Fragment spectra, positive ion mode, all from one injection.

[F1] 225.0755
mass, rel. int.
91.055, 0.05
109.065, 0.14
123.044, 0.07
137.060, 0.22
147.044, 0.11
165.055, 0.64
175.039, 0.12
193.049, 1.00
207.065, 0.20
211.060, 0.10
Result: Ion formula C11H13O5+; adduct and structure open. RT 1.5 min.
Assigned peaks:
  91.055: C7H7+
  109.065: C7H9O+
  123.044: C7H7O2+
  137.060: C8H9O2+ (C3H4O3 lost)
  147.044: C9H7O2+ (C2H6O3 lost)
  165.055: C9H9O3+ (C2H4O2 lost)
  175.039: C10H7O3+ (CH6O2 lost)
  193.049: C10H9O4+ (CH4O lost)
  207.065: C11H11O4+ (H2O lost)
  211.060: C10H11O5+ (CH2 lost)

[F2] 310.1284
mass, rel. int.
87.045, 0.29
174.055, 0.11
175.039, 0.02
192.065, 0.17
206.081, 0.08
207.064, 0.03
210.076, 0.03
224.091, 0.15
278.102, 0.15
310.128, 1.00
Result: Ion formula C15H20NO6+; adduct and structure open. RT 2.2 min.
Assigned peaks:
  87.045: C4H7O2+
  174.055: C10H8NO2+
  175.039: C10H7O3+
  192.065: C10H10NO3+
  206.081: C11H12NO3+
  210.076: C10H12NO4+
  224.091: C11H14NO4+ (C4H6O2 lost)
  278.102: C14H16NO5+ (CH4O lost)
  310.128: precursor

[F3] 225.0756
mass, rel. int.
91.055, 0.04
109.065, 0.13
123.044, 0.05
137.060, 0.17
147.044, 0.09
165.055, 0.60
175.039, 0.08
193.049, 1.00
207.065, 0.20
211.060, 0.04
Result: Ion formula C11H13O5+; adduct and structure open. RT 1.6 min.
Assigned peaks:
  91.055: C7H7+
  109.065: C7H9O+
  123.044: C7H7O2+
  137.060: C8H9O2+ (C3H4O3 lost)
  147.044: C9H7O2+ (C2H6O3 lost)
  165.055: C9H9O3+ (C2H4O2 lost)
  175.039: C10H7O3+ (CH6O2 lost)
  193.049: C10H9O4+ (CH4O lost)
  207.065: C11H11O4+ (H2O lost)

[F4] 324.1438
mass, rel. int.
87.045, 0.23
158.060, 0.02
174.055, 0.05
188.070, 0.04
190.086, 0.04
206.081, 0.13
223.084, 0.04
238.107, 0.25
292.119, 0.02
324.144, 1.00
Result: Best ion formula, uncertain: C16H22NO6+. RT 2.1 min.
Assigned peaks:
  87.045: C4H7O2+
  158.060: C10H8NO+
  174.055: C10H8NO2+
  188.070: C11H10NO2+
  190.086: C11H12NO2+
  206.081: C11H12NO3+
  223.084: C11H13NO4+•
  238.107: C12H16NO4+ (C4H6O2 lost)
  292.119: C15H18NO5+ (CH4O lost)
  324.144: precursor

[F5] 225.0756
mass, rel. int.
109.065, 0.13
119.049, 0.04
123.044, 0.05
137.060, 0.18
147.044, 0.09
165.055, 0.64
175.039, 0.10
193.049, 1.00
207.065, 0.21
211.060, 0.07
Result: Ion formula C11H13O5+; adduct and structure open. RT 1.9 min.
Assigned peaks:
  109.065: C7H9O+
  119.049: C8H7O+
  123.044: C7H7O2+
  137.060: C8H9O2+ (C3H4O3 lost)
  147.044: C9H7O2+ (C2H6O3 lost)
  165.055: C9H9O3+ (C2H4O2 lost)
  175.039: C10H7O3+ (CH6O2 lost)
  193.049: C10H9O4+ (CH4O lost)
  207.065: C11H11O4+ (H2O lost)
  211.060: C10H11O5+ (CH2 lost)

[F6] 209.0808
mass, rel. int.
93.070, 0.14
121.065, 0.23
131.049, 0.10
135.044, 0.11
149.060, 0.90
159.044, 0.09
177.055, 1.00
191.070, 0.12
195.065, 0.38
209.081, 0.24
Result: Ion formula C11H13O4+; adduct and structure open. RT 1.9 min.
Assigned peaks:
  93.070: C7H9+
  121.065: C8H9O+ (C3H4O3 lost)
  131.049: C9H7O+ (C2H6O3 lost)
  135.044: C8H7O2+ (C3H6O2 lost)
  149.060: C9H9O2+ (C2H4O2 lost)
  159.044: C10H7O2+ (CH6O2 lost)
  177.055: C10H9O3+ (CH4O lost)
  191.070: C11H11O3+ (H2O lost)
  195.065: C10H11O4+ (CH2 lost)
  209.081: precursor

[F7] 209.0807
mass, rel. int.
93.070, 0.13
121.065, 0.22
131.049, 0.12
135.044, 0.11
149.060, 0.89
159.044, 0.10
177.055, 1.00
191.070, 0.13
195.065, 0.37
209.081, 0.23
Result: Ion formula C11H13O4+; adduct and structure open. RT 1.6 min.
Assigned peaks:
  93.070: C7H9+
  121.065: C8H9O+ (C3H4O3 lost)
  131.049: C9H7O+ (C2H6O3 lost)
  135.044: C8H7O2+ (C3H6O2 lost)
  149.060: C9H9O2+ (C2H4O2 lost)
  159.044: C10H7O2+ (CH6O2 lost)
  177.055: C10H9O3+ (CH4O lost)
  191.070: C11H11O3+ (H2O lost)
  195.065: C10H11O4+ (CH2 lost)
  209.081: precursor

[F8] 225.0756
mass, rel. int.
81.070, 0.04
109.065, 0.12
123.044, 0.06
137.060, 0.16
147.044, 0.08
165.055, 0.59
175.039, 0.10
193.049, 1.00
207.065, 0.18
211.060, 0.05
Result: Ion formula C11H13O5+; adduct and structure open. RT 2.0 min.
Assigned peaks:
  81.070: C6H9+
  109.065: C7H9O+
  123.044: C7H7O2+
  137.060: C8H9O2+ (C3H4O3 lost)
  147.044: C9H7O2+ (C2H6O3 lost)
  165.055: C9H9O3+ (C2H4O2 lost)
  175.039: C10H7O3+ (CH6O2 lost)
  193.049: C10H9O4+ (CH4O lost)
  207.065: C11H11O4+ (H2O lost)
  211.060: C10H11O5+ (CH2 lost)

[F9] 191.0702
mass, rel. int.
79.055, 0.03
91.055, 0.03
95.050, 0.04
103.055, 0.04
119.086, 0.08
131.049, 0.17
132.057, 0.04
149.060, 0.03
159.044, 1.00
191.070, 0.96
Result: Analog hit: Sinapyl alcohol | COc1cc(C=CCO)cc(OC)c1O | [M+H-H2O]+ | delta -2.0157 | -H2. That gives C11H11O3+. The formula is firmer than the structure. RT 1.8 min.
Assigned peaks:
  79.055: C6H7+
  91.055: C7H7+
  95.050: C6H7O+ (C5H4O2 lost)
  103.055: C8H7+ (C3H4O3 lost)
  119.086: C9H11+ (C2O3 lost)
  131.049: C9H7O+ (C2H4O2 lost)
  149.060: C9H9O2+ (C2H2O lost)
  159.044: C10H7O2+ (CH4O lost)
  191.070: precursor

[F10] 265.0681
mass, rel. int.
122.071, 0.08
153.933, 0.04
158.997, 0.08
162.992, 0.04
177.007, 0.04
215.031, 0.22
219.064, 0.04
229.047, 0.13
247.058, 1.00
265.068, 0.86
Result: Ion C11H14NaO6+, likely [M+Na]+ of C11H14O6; structure open. RT 1.6 min.
Possible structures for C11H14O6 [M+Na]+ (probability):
  COC(=O)C1=COC(O)C2C(C)=CC(O)C12O, p=0.11
  COC(=O)C1=COC(O)C2C1C=CC2(O)CO, p=0.06
  COC(=O)C1=COC(O)=C2C(C)(O)CCC12O, p=0.04
  COC(=O)C1=COC(O)C2C(CO)=CCC12O (in silico), p=0.04
  not listed, p=0.75
Assigned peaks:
  219.064: C10H12NaO4+ (CH2O2 lost)
  247.058: C11H12NaO5+ (H2O lost)
  265.068: precursor

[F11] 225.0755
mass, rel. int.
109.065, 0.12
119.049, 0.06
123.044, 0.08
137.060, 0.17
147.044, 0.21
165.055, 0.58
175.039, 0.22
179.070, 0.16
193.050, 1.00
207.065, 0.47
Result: Ion formula C11H13O5+; adduct and structure open. RT 2.3 min.
Assigned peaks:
  109.065: C7H9O+
  119.049: C8H7O+
  123.044: C7H7O2+
  137.060: C8H9O2+ (C3H4O3 lost)
  147.044: C9H7O2+ (C2H6O3 lost)
  165.055: C9H9O3+ (C2H4O2 lost)
  175.039: C10H7O3+ (CH6O2 lost)
  179.070: C10H11O3+ (CH2O2 lost)
  193.050: C10H9O4+ (CH4O lost)
  207.065: C11H11O4+ (H2O lost)

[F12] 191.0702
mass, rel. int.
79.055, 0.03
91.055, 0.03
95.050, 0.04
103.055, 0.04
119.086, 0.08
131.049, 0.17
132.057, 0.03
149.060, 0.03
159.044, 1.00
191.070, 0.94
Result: Ion formula C11H11O3+; adduct and structure open. RT 1.9 min.
Assigned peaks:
  95.050: C6H7O+ (C5H4O2 lost)
  103.055: C8H7+ (C3H4O3 lost)
  119.086: C9H11+ (C2O3 lost)
  131.049: C9H7O+ (C2H4O2 lost)
  159.044: C10H7O2+ (CH4O lost)
  191.070: precursor

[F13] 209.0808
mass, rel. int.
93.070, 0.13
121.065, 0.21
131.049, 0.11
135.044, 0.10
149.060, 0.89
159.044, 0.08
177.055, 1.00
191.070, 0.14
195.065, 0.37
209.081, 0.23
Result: Ion formula C11H13O4+; adduct and structure open. RT 1.8 min.
Assigned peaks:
  93.070: C7H9+
  121.065: C8H9O+ (C3H4O3 lost)
  131.049: C9H7O+ (C2H6O3 lost)
  135.044: C8H7O2+ (C3H6O2 lost)
  149.060: C9H9O2+ (C2H4O2 lost)
  159.044: C10H7O2+ (CH6O2 lost)
  177.055: C10H9O3+ (CH4O lost)
  191.070: C11H11O3+ (H2O lost)
  195.065: C10H11O4+ (CH2 lost)
  209.081: precursor

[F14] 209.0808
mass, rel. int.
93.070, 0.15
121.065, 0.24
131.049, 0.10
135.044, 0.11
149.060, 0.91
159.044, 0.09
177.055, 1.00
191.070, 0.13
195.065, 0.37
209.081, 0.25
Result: Ion formula C11H13O4+; adduct and structure open. RT 2.0 min.
Assigned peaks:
  93.070: C7H9+
  121.065: C8H9O+ (C3H4O3 lost)
  131.049: C9H7O+ (C2H6O3 lost)
  135.044: C8H7O2+ (C3H6O2 lost)
  149.060: C9H9O2+ (C2H4O2 lost)
  159.044: C10H7O2+ (CH6O2 lost)
  177.055: C10H9O3+ (CH4O lost)
  191.070: C11H11O3+ (H2O lost)
  195.065: C10H11O4+ (CH2 lost)
  209.081: precursor

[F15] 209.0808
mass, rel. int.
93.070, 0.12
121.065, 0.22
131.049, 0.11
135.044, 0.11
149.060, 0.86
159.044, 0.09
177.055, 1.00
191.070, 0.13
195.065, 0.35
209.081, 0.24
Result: Ion formula C11H13O4+; adduct and structure open. RT 1.5 min.
Assigned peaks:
  93.070: C7H9+
  121.065: C8H9O+ (C3H4O3 lost)
  131.049: C9H7O+ (C2H6O3 lost)
  135.044: C8H7O2+ (C3H6O2 lost)
  149.060: C9H9O2+ (C2H4O2 lost)
  159.044: C10H7O2+ (CH6O2 lost)
  177.055: C10H9O3+ (CH4O lost)
  191.070: C11H11O3+ (H2O lost)
  195.065: C10H11O4+ (CH2 lost)
  209.081: precursor

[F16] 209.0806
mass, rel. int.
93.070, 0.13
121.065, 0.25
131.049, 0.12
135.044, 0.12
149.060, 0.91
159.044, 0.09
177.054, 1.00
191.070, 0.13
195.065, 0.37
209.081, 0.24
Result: Ion formula C11H13O4+; adduct and structure open. RT 1.7 min.
Assigned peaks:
  93.070: C7H9+
  121.065: C8H9O+ (C3H4O3 lost)
  131.049: C9H7O+ (C2H6O3 lost)
  135.044: C8H7O2+ (C3H6O2 lost)
  149.060: C9H9O2+ (C2H4O2 lost)
  159.044: C10H7O2+ (CH6O2 lost)
  177.054: C10H9O3+ (CH4O lost)
  191.070: C11H11O3+ (H2O lost)
  195.065: C10H11O4+ (CH2 lost)
  209.081: precursor

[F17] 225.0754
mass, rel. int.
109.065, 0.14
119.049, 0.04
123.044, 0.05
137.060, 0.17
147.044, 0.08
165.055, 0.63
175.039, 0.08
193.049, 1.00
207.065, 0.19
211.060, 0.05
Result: Ion formula C11H13O5+; adduct and structure open. RT 2.0 min.
Assigned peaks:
  109.065: C7H9O+
  119.049: C8H7O+
  123.044: C7H7O2+
  137.060: C8H9O2+ (C3H4O3 lost)
  147.044: C9H7O2+ (C2H6O3 lost)
  165.055: C9H9O3+ (C2H4O2 lost)
  175.039: C10H7O3+ (CH6O2 lost)
  193.049: C10H9O4+ (CH4O lost)
  207.065: C11H11O4+ (H2O lost)
  211.060: C10H11O5+ (CH2 lost)

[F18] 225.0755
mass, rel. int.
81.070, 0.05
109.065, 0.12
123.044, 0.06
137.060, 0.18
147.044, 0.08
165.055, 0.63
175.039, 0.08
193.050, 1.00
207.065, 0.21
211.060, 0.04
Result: Ion formula C11H13O5+; adduct and structure open. RT 2.1 min.
Assigned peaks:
  81.070: C6H9+
  109.065: C7H9O+
  123.044: C7H7O2+
  137.060: C8H9O2+ (C3H4O3 lost)
  147.044: C9H7O2+ (C2H6O3 lost)
  165.055: C9H9O3+ (C2H4O2 lost)
  175.039: C10H7O3+ (CH6O2 lost)
  193.050: C10H9O4+ (CH4O lost)
  207.065: C11H11O4+ (H2O lost)
  211.060: C10H11O5+ (CH2 lost)

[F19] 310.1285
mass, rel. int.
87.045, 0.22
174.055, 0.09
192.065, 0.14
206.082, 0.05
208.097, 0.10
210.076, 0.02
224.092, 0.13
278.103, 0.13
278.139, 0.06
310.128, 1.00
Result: Ion formula C15H20NO6+; adduct and structure open. RT 1.8 min.
Assigned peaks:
  87.045: C4H7O2+
  174.055: C10H8NO2+
  192.065: C10H10NO3+
  206.082: C11H12NO3+
  208.097: C11H14NO3+
  210.076: C10H12NO4+
  224.092: C11H14NO4+ (C4H6O2 lost)
  278.103: C14H16NO5+ (CH4O lost)
  310.128: precursor

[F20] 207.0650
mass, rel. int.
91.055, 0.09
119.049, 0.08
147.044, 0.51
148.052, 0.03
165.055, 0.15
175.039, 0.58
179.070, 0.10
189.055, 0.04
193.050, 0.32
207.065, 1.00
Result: Ion formula C11H11O4+; adduct and structure open. RT 2.2 min.
Assigned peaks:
  91.055: C7H7+
  119.049: C8H7O+ (C3H4O3 lost)
  147.044: C9H7O2+ (C2H4O2 lost)
  165.055: C9H9O3+ (C2H2O lost)
  175.039: C10H7O3+ (CH4O lost)
  179.070: C10H11O3+ (CO lost)
  189.055: C11H9O3+ (H2O lost)
  193.050: C10H9O4+ (CH2 lost)
  207.065: precursor

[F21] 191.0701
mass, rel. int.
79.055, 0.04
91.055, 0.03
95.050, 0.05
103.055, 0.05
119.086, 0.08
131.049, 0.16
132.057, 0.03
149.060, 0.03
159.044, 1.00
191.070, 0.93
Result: Ion formula C11H11O3+; adduct and structure open. RT 2.3 min.
Assigned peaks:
  95.050: C6H7O+ (C5H4O2 lost)
  103.055: C8H7+ (C3H4O3 lost)
  119.086: C9H11+ (C2O3 lost)
  131.049: C9H7O+ (C2H4O2 lost)
  159.044: C10H7O2+ (CH4O lost)
  191.070: precursor

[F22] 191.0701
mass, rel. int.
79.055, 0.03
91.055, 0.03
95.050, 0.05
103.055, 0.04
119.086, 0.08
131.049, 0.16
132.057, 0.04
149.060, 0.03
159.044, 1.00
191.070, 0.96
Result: Ion formula C11H11O3+; adduct and structure open. RT 2.0 min.
Assigned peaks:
  95.050: C6H7O+ (C5H4O2 lost)
  103.055: C8H7+ (C3H4O3 lost)
  119.086: C9H11+ (C2O3 lost)
  131.049: C9H7O+ (C2H4O2 lost)
  159.044: C10H7O2+ (CH4O lost)
  191.070: precursor

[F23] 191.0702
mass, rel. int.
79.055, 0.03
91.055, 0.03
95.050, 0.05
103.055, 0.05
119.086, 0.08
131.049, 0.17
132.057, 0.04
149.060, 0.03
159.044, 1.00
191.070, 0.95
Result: Ion formula C11H11O3+; adduct and structure open. RT 2.2 min.
Assigned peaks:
  95.050: C6H7O+ (C5H4O2 lost)
  103.055: C8H7+ (C3H4O3 lost)
  119.086: C9H11+ (C2O3 lost)
  131.049: C9H7O+ (C2H4O2 lost)
  159.044: C10H7O2+ (CH4O lost)
  191.070: precursor

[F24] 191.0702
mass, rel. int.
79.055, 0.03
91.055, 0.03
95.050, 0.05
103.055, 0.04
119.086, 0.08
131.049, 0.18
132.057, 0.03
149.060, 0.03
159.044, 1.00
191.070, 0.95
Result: Ion formula C11H11O3+; adduct and structure open. RT 1.6 min.
Assigned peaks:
  95.050: C6H7O+ (C5H4O2 lost)
  103.055: C8H7+ (C3H4O3 lost)
  119.086: C9H11+ (C2O3 lost)
  131.049: C9H7O+ (C2H4O2 lost)
  159.044: C10H7O2+ (CH4O lost)
  191.070: precursor

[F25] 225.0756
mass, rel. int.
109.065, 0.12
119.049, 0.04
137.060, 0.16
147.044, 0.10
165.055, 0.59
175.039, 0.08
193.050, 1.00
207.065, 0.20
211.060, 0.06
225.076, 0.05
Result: Ion formula C11H13O5+; adduct and structure open. RT 1.8 min.
Assigned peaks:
  109.065: C7H9O+
  119.049: C8H7O+
  137.060: C8H9O2+ (C3H4O3 lost)
  147.044: C9H7O2+ (C2H6O3 lost)
  165.055: C9H9O3+ (C2H4O2 lost)
  175.039: C10H7O3+ (CH6O2 lost)
  193.050: C10H9O4+ (CH4O lost)
  207.065: C11H11O4+ (H2O lost)
  211.060: C10H11O5+ (CH2 lost)
  225.076: precursor

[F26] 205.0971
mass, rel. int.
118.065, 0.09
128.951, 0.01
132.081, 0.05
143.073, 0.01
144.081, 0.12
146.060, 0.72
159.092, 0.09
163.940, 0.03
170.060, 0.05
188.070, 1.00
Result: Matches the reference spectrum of Tryptophan. Formula C11H12N2O2, ion [M+H]+, structure NC(Cc1c[nH]c2ccccc12)C(=O)O. The spectrum does not separate it from O=C(O)CNCc1c[nH]c2ccccc12. Compound class: Organoheterocyclic compounds > Indoles and derivatives. RT 2.2 min.
Assigned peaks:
  118.065: C8H8N+ (C3H5NO2 lost)
  132.081: C9H10N+ (C2H3NO2 lost)
  144.081: C10H10N+ (CH3NO2 lost)
  146.060: C9H8NO+ (C2H5NO lost)
  159.092: C10H11N2+ (CH2O2 lost)
  170.060: C11H8NO+ (H2O + NH3 lost)
  188.070: C11H10NO2+ (NH3 lost)

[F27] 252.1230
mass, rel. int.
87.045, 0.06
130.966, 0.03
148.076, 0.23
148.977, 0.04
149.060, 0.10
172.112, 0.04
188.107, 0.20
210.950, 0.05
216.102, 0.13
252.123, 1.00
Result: Ion C13H18NO4+, likely [M+H]+ of C13H17NO4; structure open. RT 1.8 min.
Assigned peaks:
  87.045: C4H7O2+
  148.076: C9H10NO+
  149.060: C9H9O2+
  172.112: C12H14N+ (CH4O4 lost)
  188.107: C12H14NO+ (CH2O2 + H2O lost)
  216.102: C13H14NO2+ (2 H2O lost)
  252.123: precursor

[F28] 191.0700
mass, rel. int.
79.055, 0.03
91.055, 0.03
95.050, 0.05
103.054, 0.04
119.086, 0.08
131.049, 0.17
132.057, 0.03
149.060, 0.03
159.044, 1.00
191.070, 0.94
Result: Ion formula C11H11O3+; adduct and structure open. RT 2.1 min.
Assigned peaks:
  95.050: C6H7O+ (C5H4O2 lost)
  103.054: C8H7+ (C3H4O3 lost)
  119.086: C9H11+ (C2O3 lost)
  131.049: C9H7O+ (C2H4O2 lost)
  159.044: C10H7O2+ (CH4O lost)
  191.070: precursor

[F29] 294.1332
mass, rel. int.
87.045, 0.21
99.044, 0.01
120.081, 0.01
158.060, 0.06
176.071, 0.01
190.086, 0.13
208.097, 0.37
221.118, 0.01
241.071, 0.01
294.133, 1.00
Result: Ion formula C15H20NO5+; adduct and structure open. RT 1.5 min.
Assigned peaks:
  87.045: C4H7O2+
  158.060: C10H8NO+
  190.086: C11H12NO2+
  208.097: C11H14NO3+ (C4H6O2 lost)
  294.133: precursor

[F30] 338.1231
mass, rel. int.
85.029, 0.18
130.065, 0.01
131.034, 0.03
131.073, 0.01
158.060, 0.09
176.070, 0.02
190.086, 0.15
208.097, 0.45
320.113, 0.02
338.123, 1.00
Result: Ion formula C16H20NO7+; adduct and structure open. RT 2.2 min.
Assigned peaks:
  85.029: C4H5O2+
  131.034: C5H7O4+
  158.060: C10H8NO+
  176.070: C10H10NO2+
  190.086: C11H12NO2+
  208.097: C11H14NO3+
  338.123: precursor

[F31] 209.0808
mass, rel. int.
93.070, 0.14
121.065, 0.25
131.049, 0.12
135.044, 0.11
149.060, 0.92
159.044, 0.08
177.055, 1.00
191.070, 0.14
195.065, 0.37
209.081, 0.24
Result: Ion formula C11H13O4+; adduct and structure open. RT 2.1 min.
Assigned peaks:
  93.070: C7H9+
  121.065: C8H9O+ (C3H4O3 lost)
  131.049: C9H7O+ (C2H6O3 lost)
  135.044: C8H7O2+ (C3H6O2 lost)
  149.060: C9H9O2+ (C2H4O2 lost)
  159.044: C10H7O2+ (CH6O2 lost)
  177.055: C10H9O3+ (CH4O lost)
  191.070: C11H11O3+ (H2O lost)
  195.065: C10H11O4+ (CH2 lost)
  209.081: precursor

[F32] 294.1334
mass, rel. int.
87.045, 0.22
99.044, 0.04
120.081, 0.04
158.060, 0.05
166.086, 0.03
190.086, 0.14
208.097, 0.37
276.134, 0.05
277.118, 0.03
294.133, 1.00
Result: Ion formula C15H20NO5+; adduct and structure open. RT 1.6 min.
Assigned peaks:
  87.045: C4H7O2+
  99.044: C5H7O2+
  120.081: C8H10N+
  158.060: C10H8NO+
  166.086: C9H12NO2+
  190.086: C11H12NO2+
  208.097: C11H14NO3+ (C4H6O2 lost)
  294.133: precursor

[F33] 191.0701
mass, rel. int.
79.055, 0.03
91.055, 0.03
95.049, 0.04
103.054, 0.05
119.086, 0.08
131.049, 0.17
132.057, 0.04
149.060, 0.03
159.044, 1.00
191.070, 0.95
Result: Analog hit: Sinapyl alcohol | COc1cc(C=CCO)cc(OC)c1O | [M+H-H2O]+ | delta -2.0157 | -H2. Ion formula C11H11O3+. Treat the relationship as a lead only. RT 1.9 min.
Assigned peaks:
  79.055: C6H7+
  91.055: C7H7+
  95.049: C6H7O+ (C5H4O2 lost)
  103.054: C8H7+ (C3H4O3 lost)
  119.086: C9H11+ (C2O3 lost)
  131.049: C9H7O+ (C2H4O2 lost)
  149.060: C9H9O2+ (C2H2O lost)
  159.044: C10H7O2+ (CH4O lost)
  191.070: precursor

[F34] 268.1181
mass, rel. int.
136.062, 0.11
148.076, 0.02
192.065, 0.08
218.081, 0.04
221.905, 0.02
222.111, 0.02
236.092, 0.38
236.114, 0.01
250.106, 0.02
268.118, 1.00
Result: Ion C13H18NO5+, likely [M+H]+ of C13H17NO5; structure open. RT 1.5 min.
Possible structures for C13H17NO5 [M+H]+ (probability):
  Dimethachlor Metabolite SYN 530561, COCCN(C(=O)CO)c1c(C)cccc1C(=O)O, p=0.43
  COCCCN1CC23C=CC(O2)C(C(=O)O)C3C1=O, p=0.07
  COC(=O)C1=CN(CCO)C(=O)C2C(CO)=CCC12, p=0.06
  not listed, p=0.44
Assigned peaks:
  136.062: C4H10NO4+
  148.076: C9H10NO+
  192.065: C10H10NO3+ (C3H8O2 lost)
  218.081: C12H12NO3+ (CH6O2 lost)
  236.092: C12H14NO4+ (CH4O lost)
  268.118: precursor

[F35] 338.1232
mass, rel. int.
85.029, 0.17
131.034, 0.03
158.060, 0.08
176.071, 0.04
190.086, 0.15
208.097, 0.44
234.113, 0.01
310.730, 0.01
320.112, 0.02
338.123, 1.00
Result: Ion formula C16H20NO7+; adduct and structure open. RT 2.0 min.
Assigned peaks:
  85.029: C4H5O2+
  131.034: C5H7O4+
  158.060: C10H8NO+
  176.071: C10H10NO2+
  190.086: C11H12NO2+
  208.097: C11H14NO3+
  338.123: precursor

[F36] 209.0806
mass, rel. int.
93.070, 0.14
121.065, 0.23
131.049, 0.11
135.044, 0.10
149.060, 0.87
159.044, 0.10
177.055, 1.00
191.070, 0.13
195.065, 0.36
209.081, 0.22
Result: Ion formula C11H13O4+; adduct and structure open. RT 2.2 min.
Assigned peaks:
  93.070: C7H9+
  121.065: C8H9O+ (C3H4O3 lost)
  131.049: C9H7O+ (C2H6O3 lost)
  135.044: C8H7O2+ (C3H6O2 lost)
  149.060: C9H9O2+ (C2H4O2 lost)
  159.044: C10H7O2+ (CH6O2 lost)
  177.055: C10H9O3+ (CH4O lost)
  191.070: C11H11O3+ (H2O lost)
  195.065: C10H11O4+ (CH2 lost)
  209.081: precursor

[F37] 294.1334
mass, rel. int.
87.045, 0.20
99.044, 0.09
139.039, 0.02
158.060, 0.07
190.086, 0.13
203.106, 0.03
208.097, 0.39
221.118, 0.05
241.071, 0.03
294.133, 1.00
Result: Ion formula C15H20NO5+; adduct and structure open. RT 1.7 min.
Assigned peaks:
  87.045: C4H7O2+
  99.044: C5H7O2+
  139.039: C7H7O3+
  158.060: C10H8NO+
  190.086: C11H12NO2+
  203.106: C13H15O2+ (C2H5NO3 lost)
  208.097: C11H14NO3+ (C4H6O2 lost)
  221.118: C13H17O3+ (C2H3NO2 lost)
  294.133: precursor

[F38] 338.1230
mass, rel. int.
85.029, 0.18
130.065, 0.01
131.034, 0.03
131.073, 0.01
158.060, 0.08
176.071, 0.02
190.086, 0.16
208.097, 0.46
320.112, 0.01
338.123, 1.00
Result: Ion formula C16H20NO7+; adduct and structure open. RT 2.1 min.
Assigned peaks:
  85.029: C4H5O2+
  131.034: C5H7O4+
  158.060: C10H8NO+
  190.086: C11H12NO2+
  208.097: C11H14NO3+
  338.123: precursor

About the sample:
Sample origin: Stachytarpheta cayennensis
Instrument: Q Exactive
Method: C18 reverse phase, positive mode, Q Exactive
Extract: methanol-water (4:1)
Material: plant
Latitude and longitude as deposited: 21.63 N, 158.04 W
Title: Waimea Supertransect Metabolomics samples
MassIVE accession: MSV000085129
